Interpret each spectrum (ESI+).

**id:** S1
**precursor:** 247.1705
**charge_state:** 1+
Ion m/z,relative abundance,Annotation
91.0541,0.67,C7H7+ loss of C9H16O2
93.0697,0.44,C7H9+ loss of C9H14O2
95.0856,0.45,C7H11+ loss of C9H12O2
105.0696,0.88,C8H9+ loss of C8H14O2
107.0850,0.27,C8H11+ loss of C8H12O2
117.0697,0.70,C9H9+ loss of C7H14O2
119.0847,0.82,C9H11+ loss of C7H12O2
129.0698,0.23,C10H9+ loss of C6H14O2
131.0848,0.90,C10H11+ loss of C6H12O2
133.1010,0.60,
145.1003,0.84,C11H13+ loss of C5H10O2
159.1158,0.32,C12H15+ loss of C4H8O2
169.1002,0.37,C13H13+ loss of C3H10O2
185.1325,0.21,C14H17+ loss of C2H6O2
187.1106,0.21,C13H15O+ loss of C3H8O
187.1477,1.00,C14H19+ loss of C2H4O2
188.1511,0.22,
247.1685,0.24,precursor
-> The ion is C16H23O2+. Retention 1250 s.

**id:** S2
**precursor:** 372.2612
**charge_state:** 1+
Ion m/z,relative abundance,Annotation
89.0594,0.24,C4H9O2+
131.0699,0.04,C6H11O3+
133.0856,1.00,
134.0892,0.07,
177.1122,0.33,C8H17O4+ loss of C8H21NO4
239.1502,0.05,
327.2006,0.22,C14H31O8+ loss of C2H7N
-> Ion C16H38NO8+, likely [M+NH4]+ of C16H34O8; structure open. Class: Organooxygen compounds. Retention 505 s.
Candidates for C16H34O8 [M+NH4]+, with the chance of each: CCOCCOCCOCCOCCOCCOCCOCCO (30%) | other (70%)

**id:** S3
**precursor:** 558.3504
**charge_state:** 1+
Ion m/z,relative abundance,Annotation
89.0595,0.02,
133.0854,0.11,
177.1114,0.03,
199.1322,0.02,
215.1274,1.00,C11H19O4+
216.1306,0.10,
259.1534,0.16,C13H23O5+
260.1575,0.02,
303.1796,0.16,C15H27O6+
304.1832,0.03,
347.2059,0.07,
391.2320,0.02,
523.3114,0.03,
-> Ion C25H52NO12+, likely [M+NH4]+ of C25H48O12; structure open. Retention 1007 s.
Candidates for C25H48O12 [M+NH4]+, with the chance of each: O=C(O)CCCCCCCC(=O)OCCOCCOCCOCCOCCOCCOCCOCCO (in silico) (13%) | O=C(CCCCCCCC(=O)OCCOCCOCCOCCO)OCCOCCOCCOCCO (in silico) (9%) | other (78%)

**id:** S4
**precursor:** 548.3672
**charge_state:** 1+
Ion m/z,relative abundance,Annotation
89.0600,0.20,C4H9O2+
131.0702,0.05,C6H11O3+
133.0856,1.00,
134.0886,0.07,
177.1121,0.35,C8H17O4+
178.1138,0.05,
221.1368,0.08,C10H21O5+
503.3040,0.06,C22H47O12+ loss of C2H7N
548.3604,0.05,precursor
-> Ion C24H54NO12+, likely [M+NH4]+ of C24H50O12; structure open. Class: Organooxygen compounds. Retention 672 s.
Candidates for C24H50O12 [M+NH4]+, with the chance of each: CCOCCOCCOCCOCCOCCOCCOCCOCCOCCOCCOCCO (in silico) (13%) | other (87%)

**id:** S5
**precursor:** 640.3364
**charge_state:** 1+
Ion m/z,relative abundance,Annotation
129.1018,0.60,C6H13N2O+
136.0753,0.56,C8H10NO+
147.1125,0.22,C6H15N2O2+
200.1391,0.16,C9H18N3O2+
218.1495,0.26,C9H20N3O3+
232.1331,0.14,C14H18NO2+
250.1434,0.19,C14H20NO3+
260.1276,0.12,C15H18NO3+
278.1386,0.41,
378.2383,0.11,C20H32N3O4+
381.2133,0.48,C18H29N4O5+
406.2336,0.09,C21H32N3O5+
441.2022,0.19,C24H29N2O6+ loss of C9H17N3O2
449.2755,0.10,C23H37N4O5+ loss of C10H9NO3
477.2721,0.10,
612.3396,0.37,C32H46N5O7+ loss of CO
613.3408,0.13,
640.3344,1.00,precursor
-> Ion C33H46N5O8+, likely [M+H]+ of C33H45N5O8; structure open. Class: Peptidomimetics. Retention 661 s.
Candidates for C33H45N5O8 [M+H]+, with the chance of each: CC(C)CC1OC(=O)C(CCCCN)NC(=O)C(C)NC(=O)C(Cc2ccc(O)cc2)NC(=O)C(Cc2ccc(O)cc2)NC1=O (in silico) (23%) | other (77%)

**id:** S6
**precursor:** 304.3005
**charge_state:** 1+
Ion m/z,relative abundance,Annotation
91.0538,0.29,C7H7+
92.0577,0.02,
115.0391,0.01,
139.1110,0.02,
212.2368,0.37,C14H30N+ loss of C7H8
213.2395,0.06,
302.3075,0.01,
304.2993,1.00,precursor
-> Benzododecinium, CCCCCCCCCCCC[N+](C)(C)Cc1ccccc1 or a close isomer (C21H38N, [M]+). Class: Benzene and substituted derivatives. Retention 1078 s.
Candidates for C21H38N [M]+, with the chance of each: Benzododecinium, CCCCCCCCCCCC[N+](C)(C)Cc1ccccc1 (96%) | other (4%)

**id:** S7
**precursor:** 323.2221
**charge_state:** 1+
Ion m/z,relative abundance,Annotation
95.0860,0.16,C7H11+
107.0852,0.17,C8H11+
119.0852,0.23,C9H11+
121.1003,0.21,C9H13+
133.1007,0.37,
135.1163,0.15,C10H15+ loss of C9H16O4
145.1016,0.18,C11H13+ loss of C8H18O4
147.0797,0.16,C10H11O+ loss of C9H20O3
147.1166,0.49,C11H15+ loss of C8H16O4
157.1013,0.19,C12H13+ loss of C7H18O4
171.1165,0.30,C13H15+ loss of C6H16O4
187.1486,0.20,C14H19+ loss of C5H12O4
189.1629,0.66,C14H21+ loss of C5H10O4
203.1792,0.29,C15H23+ loss of C4H8O4
213.1633,0.76,C16H21+ loss of C3H10O4
231.1736,1.00,C16H23O+ loss of C3H8O3
232.1778,0.20,
323.2192,0.18,precursor
-> The ion is C19H31O4+. Retention 1329 s.

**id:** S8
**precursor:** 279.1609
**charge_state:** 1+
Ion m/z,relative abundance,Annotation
91.0541,0.05,C7H7+ loss of C9H16O4
93.0699,0.15,C7H9+ loss of C9H14O4
94.0728,0.02,
95.0853,0.04,C7H11+ loss of C9H12O4
105.0696,0.04,
107.0851,0.12,C8H11+ loss of C8H12O4
108.0884,0.02,
109.1009,0.04,
119.0851,0.03,
121.1009,0.13,C9H13+ loss of C7H10O4
122.1047,0.02,
133.1003,0.05,
135.1167,0.14,C10H15+ loss of C6H8O4
136.1203,0.03,
149.0229,1.00,C8H5O3+ loss of C8H18O
149.1321,0.06,C11H17+ loss of C5H6O4
150.0260,0.09,
277.2165,0.04,
-> Ion C16H23O4+, likely [M+H]+ of C16H22O4; structure open. Class: Benzene and substituted derivatives. Retention 1359 s.

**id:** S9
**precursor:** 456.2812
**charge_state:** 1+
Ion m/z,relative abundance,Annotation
133.0858,0.05,
185.1170,0.06,C10H17O3+
201.1113,1.00,C10H17O4+
202.1151,0.09,
245.1374,0.16,C12H21O5+
289.1643,0.13,
333.1901,0.06,
421.2406,0.08,C20H37O9+ loss of H2O + NH3
-> Ion C20H42NO10+, likely [M+NH4]+ of C20H38O10; structure open. Retention 906 s.
Candidates for C20H38O10 [M+NH4]+, with the chance of each: O=C(O)CCCCCCC(=O)OCCOCCOCCOCCOCCOCCO (in silico) (18%) | other (82%)

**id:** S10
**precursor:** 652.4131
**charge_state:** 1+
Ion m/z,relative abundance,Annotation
87.0442,0.02,C4H7O2+
89.0596,0.20,C4H9O2+
131.0699,0.06,C6H11O3+
133.0855,1.00,
134.0883,0.06,
175.0969,0.03,C8H15O4+
177.1114,0.31,C8H17O4+
178.1145,0.02,
221.1375,0.05,C10H21O5+
-> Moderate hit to HO-PEG14-OH, OCCOCCOCCOCCOCCOCCOCCOCCOCCOCCOCCOCCOCCOCCO; C28H58O15 as [M+NH4]+. The formula is firmer than the structure. Retention 747 s.

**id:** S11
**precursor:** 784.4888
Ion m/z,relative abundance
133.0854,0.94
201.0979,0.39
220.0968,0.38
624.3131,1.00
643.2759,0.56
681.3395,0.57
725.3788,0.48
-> Unknown. Retention 815 s.

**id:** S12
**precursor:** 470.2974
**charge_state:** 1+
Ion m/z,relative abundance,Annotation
133.0853,0.04,
215.1274,1.00,C11H19O4+
216.1307,0.10,
259.1535,0.12,
303.1797,0.11,
347.2059,0.04,
435.2592,0.05,C21H39O9+ loss of H2O + NH3
-> Ion C21H44NO10+, likely [M+NH4]+ of C21H40O10; structure open. Retention 984 s.
Candidates for C21H40O10 [M+NH4]+, with the chance of each: O=C(O)CCCCCCCC(=O)OCCOCCOCCOCCOCCOCCO (in silico) (21%) | other (79%)

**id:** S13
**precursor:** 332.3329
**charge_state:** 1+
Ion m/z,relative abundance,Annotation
91.0540,0.21,C7H7+
92.0576,0.02,
240.2682,0.32,C16H34N+ loss of C7H8
241.2715,0.05,
258.2783,0.02,
279.1976,0.01,
332.3311,1.00,precursor
-> Benzyl-dimethyl-tetradecylammonium, CCCCCCCCCCCCCC[N+](C)(C)Cc1ccccc1 or a close isomer (C23H42N, [M]+). Class: Benzene and substituted derivatives. Retention 1181 s.
Candidates for C23H42N [M]+, with the chance of each: Benzyl-dimethyl-tetradecylammonium, CCCCCCCCCCCCCC[N+](C)(C)Cc1ccccc1 (97%) | other (3%)

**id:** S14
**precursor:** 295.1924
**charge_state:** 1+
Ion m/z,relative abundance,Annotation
107.0849,0.04,
111.0436,0.12,C6H7O2+ loss of C11H20O2
121.1006,0.04,C9H13+ loss of C8H14O4
125.0589,0.03,
135.1161,0.05,C10H15+ loss of C7H12O4
137.0592,1.00,C8H9O2+ loss of C9H18O2
138.0624,0.09,
147.1161,0.04,C11H15+ loss of C6H12O4
149.0953,0.03,
161.0953,0.05,C11H13O+ loss of C6H14O3
163.1107,0.03,
175.1115,0.04,
179.1055,0.03,
203.1783,0.06,C15H23+ loss of C2H4O4
213.1632,0.03,
231.1737,0.10,C16H23O+ loss of CH2O2 + H2O
249.1841,0.07,C16H25O2+ loss of CH2O2
277.1787,0.11,C17H25O3+ loss of H2O
-> Ion C17H27O4+, likely [M+H]+ of C17H26O4; structure open. Retention 1288 s.

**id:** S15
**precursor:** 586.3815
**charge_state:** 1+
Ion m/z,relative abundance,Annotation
89.0598,0.04,
133.0850,0.18,
177.1113,0.05,C8H17O4+
215.1269,1.00,C11H19O4+
216.1306,0.08,
259.1532,0.21,C13H23O5+
260.1582,0.04,
303.1794,0.22,C15H27O6+
304.1834,0.04,
347.2062,0.11,
391.2323,0.04,
523.3115,0.07,C25H47O11+ loss of C2H9NO
586.3812,0.06,precursor
-> Ion C27H56NO12+, likely [M+NH4]+ of C27H52O12; structure open. Retention 1009 s.

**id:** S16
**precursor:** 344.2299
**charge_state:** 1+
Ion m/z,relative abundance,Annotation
89.0595,0.23,C4H9O2+
133.0856,1.00,
134.0889,0.08,
177.1118,0.23,C8H17O4+ loss of C6H17NO4
178.1152,0.02,
239.1481,0.03,
283.1742,0.03,
327.2008,0.10,C14H31O8+ loss of NH3
-> C14H30O8, seen as [M+NH4]+; assigned to heptaethylene glycol, OCCOCCOCCOCCOCCOCCOCCO. Class: Organooxygen compounds. Retention 506 s.
Candidates for C14H30O8 [M+NH4]+, with the chance of each: heptaethylene glycol, OCCOCCOCCOCCOCCOCCOCCO (94%) | other (6%)

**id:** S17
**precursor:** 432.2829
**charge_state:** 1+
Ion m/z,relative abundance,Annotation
89.0595,0.22,C4H9O2+
131.0702,0.03,
133.0856,1.00,
134.0891,0.06,
177.1120,0.28,C8H17O4+
178.1155,0.02,
221.1384,0.04,
415.2531,0.06,C18H39O10+ loss of NH3
-> C18H38O10, seen as [M+NH4]+; assigned to Nonaethylene glycol, OCCOCCOCCOCCOCCOCCOCCOCCOCCO. Class: Organooxygen compounds. Retention 598 s.
Candidates for C18H38O10 [M+NH4]+, with the chance of each: Nonaethylene glycol, OCCOCCOCCOCCOCCOCCOCCOCCOCCO (90%) | other (10%)

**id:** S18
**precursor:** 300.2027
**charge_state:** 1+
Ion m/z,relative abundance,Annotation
89.0596,0.24,C4H9O2+
133.0854,1.00,
134.0886,0.07,
177.1119,0.22,
178.1145,0.02,
195.1226,0.05,C8H19O5+ loss of C4H11NO2
239.1478,0.04,C10H23O6+ loss of C2H7NO
283.1746,0.17,C12H27O7+ loss of NH3
284.1777,0.03,
-> C12H26O7, seen as [M+NH4]+; assigned to Hexaethylene glycol, OCCOCCOCCOCCOCCOCCO. Class: Organooxygen compounds. Retention 422 s.
Candidates for C12H26O7 [M+NH4]+, with the chance of each: Hexaethylene glycol, OCCOCCOCCOCCOCCOCCO (97%) | other (3%)

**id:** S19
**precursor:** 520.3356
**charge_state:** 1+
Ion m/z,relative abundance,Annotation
89.0594,0.21,C4H9O2+
131.0701,0.04,C6H11O3+
133.0855,1.00,
134.0889,0.06,
175.0967,0.02,C8H15O4+
177.1118,0.30,C8H17O4+
178.1152,0.03,
221.1376,0.05,C10H21O5+
503.3067,0.03,C22H47O12+ loss of NH3
-> C22H46O12, seen as [M+NH4]+. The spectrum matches undecaethylene glycol, OCCOCCOCCOCCOCCOCCOCCOCCOCCOCCOCCO (MSI level 2). Compound class: Organic oxygen compounds / Organooxygen compounds. Retention 669 s.

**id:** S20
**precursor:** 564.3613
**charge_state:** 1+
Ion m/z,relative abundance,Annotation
87.0439,0.02,C4H7O2+
89.0596,0.19,C4H9O2+
131.0696,0.05,C6H11O3+
133.0856,1.00,
134.0888,0.07,
175.0960,0.03,C8H15O4+
177.1119,0.33,C8H17O4+
178.1154,0.03,
221.1380,0.04,C10H21O5+
547.3299,0.02,C24H51O13+ loss of NH3
-> Formula C24H50O13, ion [M+NH4]+. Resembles dodecaethylene glycol (OCCOCCOCCOCCOCCOCCOCCOCCOCCOCCOCCOCCO) but not peak for peak; possibly an isomer. Compound class: Organic oxygen compounds / Organooxygen compounds. Retention 700 s.

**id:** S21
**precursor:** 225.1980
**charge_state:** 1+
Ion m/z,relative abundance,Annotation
100.1120,0.55,C6H14N+ loss of C7H11NO
101.1140,0.05,
143.1172,0.40,C7H15N2O+ loss of C6H10
208.0328,0.04,
225.1955,1.00,precursor
-> C13H24N2O, seen as [M+H]+; assigned to Dicyclohexylurea, O=C(NC1CCCCC1)NC1CCCCC1. Class: Organic carbonic acids and derivatives. Retention 1160 s.
Candidates for C13H24N2O [M+H]+, with the chance of each: Dicyclohexylurea, O=C(NC1CCCCC1)NC1CCCCC1 (90%) | other (10%)

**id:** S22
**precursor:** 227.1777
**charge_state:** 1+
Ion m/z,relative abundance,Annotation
96.0806,0.31,C6H10N+ loss of C6H13NO2
97.0644,0.04,C6H9O+ loss of C6H14N2O
113.1068,0.12,C6H13N2+ loss of C6H10O2
114.0908,0.60,C6H12NO+ loss of C6H11NO
115.0943,0.04,
118.0867,0.04,C5H12NO2+ loss of C7H11N
209.1647,0.20,C12H21N2O+ loss of H2O
210.1677,0.03,
227.1757,1.00,precursor
-> The ion is C12H23N2O2+. Retention 385 s.

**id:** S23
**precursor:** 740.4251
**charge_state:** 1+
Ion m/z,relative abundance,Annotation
100.1119,1.00,C6H14N+
101.1150,0.05,
130.1221,0.06,C7H16NO+
136.0748,0.06,C8H10NO+
140.1067,0.31,C8H14NO+
142.1587,0.03,
146.1173,0.35,C7H16NO2+
274.1444,0.06,C16H20NO3+
275.1747,0.13,C16H23N2O2+
303.1702,0.41,C17H23N2O3+
304.1733,0.07,
309.1799,0.16,C16H25N2O4+
321.1805,0.14,C17H25N2O4+
349.1750,0.05,C18H25N2O5+
420.2839,0.04,
430.2697,0.05,C24H36N3O4+
448.2805,0.85,C24H38N3O5+
449.2841,0.21,
-> Ion C39H58N5O9+, likely [M+H]+ of C39H57N5O9; structure open. Class: Peptidomimetics. Retention 821 s.
Candidates for C39H57N5O9 [M+H]+, with the chance of each: CCCCCC(N)C(O)C(=O)NC(Cc1ccc(O)cc1)C(=O)N(C)C(CC(C)C)C(=O)N1CCCC1C(=O)NC(Cc1ccc(O)cc1)C(=O)OC (in silico) (10%) | other (90%)

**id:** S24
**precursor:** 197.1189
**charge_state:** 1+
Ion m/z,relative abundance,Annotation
91.0537,0.20,C7H7+ loss of C4H10O3
93.0693,0.15,C7H9+ loss of C4H8O3
95.0483,0.07,C6H7O+ loss of C5H10O2
105.0696,0.32,C8H9+ loss of C3H8O3
107.0850,0.72,C8H11+ loss of C3H6O3
108.0888,0.07,
109.1011,0.06,C8H13+ loss of C3H4O3
119.0856,0.10,C9H11+ loss of C2H6O3
121.0642,0.08,C8H9O+ loss of C3H8O2
133.1008,1.00,
134.1045,0.08,
135.1164,0.43,C10H15+ loss of CH2O3
137.0960,0.06,C9H13O+ loss of C2H4O2
151.1105,0.09,C10H15O+ loss of CH2O2
161.0955,0.42,C11H13O+ loss of 2 H2O
179.1060,0.76,C11H15O2+ loss of H2O
180.1088,0.12,
197.1163,0.14,precursor
-> C11H16O3, seen as [M+H]+. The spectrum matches Loliolide, C1(C)(C)CC(O)CC2(C)OC(=O)C=C12 (MSI level 2). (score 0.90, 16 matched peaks). Retention 708 s.

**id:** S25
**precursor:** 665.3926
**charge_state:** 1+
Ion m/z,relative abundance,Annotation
150.0908,1.00,C9H12NO+
151.0939,0.07,
183.1018,0.08,C10H15O3+
201.1111,0.04,
216.1383,0.06,C14H18NO+
222.1860,0.06,C14H24NO+
263.1746,0.15,C15H23N2O2+
291.1700,0.11,C16H23N2O3+
347.2310,0.08,C20H31N2O3+
373.1740,0.07,C20H25N2O5+
413.2439,0.06,
422.2648,0.16,C22H36N3O5+
427.2613,0.05,C30H35O2+
460.3149,0.08,C26H42N3O4+
590.3209,0.11,C34H44N3O6+ loss of C3H9NO
594.3533,0.04,C34H48N3O6+ loss of C3H5NO
622.3434,0.04,
637.3950,0.11,C36H53N4O6+ loss of CO
-> Ion C37H53N4O7+, likely [M+H]+ of C37H52N4O7; structure open. Class: Peptidomimetics. Retention 1308 s.

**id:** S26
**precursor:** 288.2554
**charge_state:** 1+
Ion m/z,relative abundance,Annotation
88.0756,0.16,C4H10NO+
95.0850,0.02,
106.0860,1.00,C4H12NO2+ loss of C12H22O
107.0891,0.06,
227.2004,0.32,C14H27O2+ loss of C2H7NO
228.2037,0.06,
270.2431,0.06,C16H32NO2+ loss of H2O
286.3096,0.02,
288.2534,0.04,precursor
-> Lauryl diethanolamide, CCCCCCCCCCCC(=O)N(CCO)CCO or a close isomer (C16H33NO3, [M+H]+). Class: Fatty Acyls. Retention 1333 s.
Candidates for C16H33NO3 [M+H]+, with the chance of each: Lauryl diethanolamide, CCCCCCCCCCCC(=O)N(CCO)CCO (16%) | other (84%)

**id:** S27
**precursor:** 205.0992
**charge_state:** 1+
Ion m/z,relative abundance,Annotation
115.0542,0.03,C9H7+ loss of C2H6N2O2
117.0574,0.02,
117.0693,0.02,C9H9+ loss of C2H4N2O2
118.0649,0.35,C8H8N+ loss of C3H5NO2
119.0687,0.03,
130.0648,0.04,C9H8N+ indolylmethyl (quinolinium)
132.0807,0.11,C9H10N+ loss of C2H3NO2
142.0649,0.05,C10H8N+ loss of CH5NO2
143.0719,0.06,
144.0804,0.26,C10H10N+ loss of CH3NO2
145.0838,0.03,
146.0599,1.00,C9H8NO+ loss of C2H5NO
147.0630,0.11,
159.0914,0.12,C10H11N2+ tryptophan immonium
170.0598,0.09,C11H8NO+ loss of H2O + NH3
188.0702,0.29,C11H10NO2+ loss of NH3
189.0731,0.04,
-> Putatively Tryptophan (C11H12N2O2, [M+H]+): c1ccc2[nH]cc(CC(N)C(=O)O)c2c1. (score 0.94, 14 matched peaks). Retention 323 s.

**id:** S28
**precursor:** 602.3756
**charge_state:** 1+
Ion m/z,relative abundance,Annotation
89.0598,0.03,
133.0857,0.18,
177.1115,0.05,C8H17O4+
199.1328,0.07,C11H19O3+
215.1269,1.00,C11H19O4+
216.1302,0.10,
241.1424,0.03,
259.1531,0.18,C13H23O5+
260.1570,0.02,
303.1789,0.17,C15H27O6+
304.1826,0.02,
347.2066,0.06,
391.2337,0.02,
567.3324,0.02,
-> Ion C27H56NO13+, likely [M+NH4]+ of C27H52O13; structure open. Retention 1023 s.
Candidates for C27H52O13 [M+NH4]+, with the chance of each: O=C(O)CCCCCCCC(=O)OCCOCCOCCOCCOCCOCCOCCOCCOCCO (in silico) (15%) | O=C(CCCCCCCC(=O)OCCOCCOCCOCCOCCO)OCCOCCOCCOCCO (in silico) (7%) | other (78%)

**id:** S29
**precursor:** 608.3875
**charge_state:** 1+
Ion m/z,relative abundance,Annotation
87.0444,0.02,C4H7O2+
89.0595,0.17,C4H9O2+
131.0698,0.06,
133.0856,1.00,
134.0887,0.06,
175.0960,0.03,
177.1117,0.32,C8H17O4+
178.1153,0.03,
221.1384,0.04,C10H21O5+
591.3560,0.02,
-> C26H54O14, [M+NH4]+: HO-PEG13-OH or an isomer (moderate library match). OCCOCCOCCOCCOCCOCCOCCOCCOCCOCCOCCOCCOCCO. Retention 724 s.

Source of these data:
Source given for the study: freshwater phytoplankton environmental sample
MS platform: impact
Preparation in this study: Freeze-dried plankton biomass (~20 mg) ground and extracted 3x with 75% MeOH, evaporated, dissolved in DMSO (4 mg/mL). UHPLC C18 Kinetex column, water/acetonitrile with 0.1% formic acid, Bruker Impact HD ESI-QTOF MS/MS.
Material: plankton net biomass from pond surface water
Method: C18 reversed-phase, ESI positive, Bruker Impact HD QTOF
Setting: eutrophic fishpond
Extract: 75% methanol in water
Dataset: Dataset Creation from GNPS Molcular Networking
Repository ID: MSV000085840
